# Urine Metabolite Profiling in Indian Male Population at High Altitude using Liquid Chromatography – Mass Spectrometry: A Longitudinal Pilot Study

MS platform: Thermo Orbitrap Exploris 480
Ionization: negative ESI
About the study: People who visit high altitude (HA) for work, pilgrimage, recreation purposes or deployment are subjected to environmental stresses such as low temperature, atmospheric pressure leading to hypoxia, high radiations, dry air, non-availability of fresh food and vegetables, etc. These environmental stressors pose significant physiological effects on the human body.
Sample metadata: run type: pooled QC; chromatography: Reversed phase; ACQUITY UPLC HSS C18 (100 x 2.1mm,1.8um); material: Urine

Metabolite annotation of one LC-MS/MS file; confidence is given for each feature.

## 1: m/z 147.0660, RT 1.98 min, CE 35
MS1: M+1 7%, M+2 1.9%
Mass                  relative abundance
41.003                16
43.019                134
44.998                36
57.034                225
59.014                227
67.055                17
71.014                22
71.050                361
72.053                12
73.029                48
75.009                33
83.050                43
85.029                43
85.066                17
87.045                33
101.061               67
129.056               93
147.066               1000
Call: Composition C6H11O4-; not identified further.
Peak formulas, by exact mass: m/z 41.003 C2HO- (C4H10O3 lost); m/z 43.019 C2H3O- (C4H8O3 lost); m/z 44.998 CHO2- (C5H10O2 lost); m/z 57.034 C3H5O- (C3H6O3 lost); m/z 59.014 C2H3O2- (C4H8O2 lost); m/z 67.055 C5H7- (CH4O4 lost); m/z 71.014 C3H3O2- (C3H8O2 lost); m/z 71.050 C4H7O- (C2H4O3 lost); m/z 73.029 C3H5O2- (C3H6O2 lost); m/z 75.009 C2H3O3- (C4H8O lost); m/z 83.050 C5H7O- (CH2O2 + H2O lost); m/z 85.029 C4H5O2- (C2H6O2 lost); m/z 85.066 C5H9O- (CH2O3 lost); m/z 87.045 C4H7O2- (C2H4O2 lost); m/z 101.061 C5H9O2- (CH2O2 lost); m/z 129.056 C6H9O3- (H2O lost); m/z 147.066 C6H11O4- precursor

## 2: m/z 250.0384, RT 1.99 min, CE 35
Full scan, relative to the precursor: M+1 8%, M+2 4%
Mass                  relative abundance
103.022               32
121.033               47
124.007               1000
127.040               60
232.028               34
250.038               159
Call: Likely formula C8H13NO6S ([M-H]-, ion C8H12NO6S-).
Peak formulas, by exact mass: m/z 121.033 C4H9O2S- (C4H3NO4 lost); m/z 124.007 C2H6NO3S- (C6H6O3 lost); m/z 127.040 C6H7O3- (C2H5NO3S lost); m/z 250.038 C8H12NO6S- precursor

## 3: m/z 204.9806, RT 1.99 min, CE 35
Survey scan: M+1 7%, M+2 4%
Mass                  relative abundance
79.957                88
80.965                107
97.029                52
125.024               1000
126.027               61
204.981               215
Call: Likely formula C6H6O6S ([M-H]-, ion C6H5O6S-). Likely class: Organic sulfuric acids and derivatives.
Possible structures for C6H6O6S [M-H]- (probability): Pyrogallol-2-O-sulfate, O=S(=O)(O)Oc1c(O)cccc1O (6%); 4-hydroxycatechol sulfate, O=S(=O)(O)Oc1cc(O)ccc1O (6%); Pyrogallol-1-O-sulphate, O=S(=O)(O)Oc1cccc(O)c1O (4%); (3,4-dihydroxyphenyl) hydrogen sulfate, O=S(=O)(O)Oc1ccc(O)c(O)c1 (in silico) (4%); none of these (80%)
Peak formulas, by exact mass: m/z 80.965 HO3S- (C6H4O3 lost); m/z 97.029 C5H5O2- (CO4S lost); m/z 125.024 C6H5O3- (SO3 lost); m/z 204.981 C6H5O6S- precursor
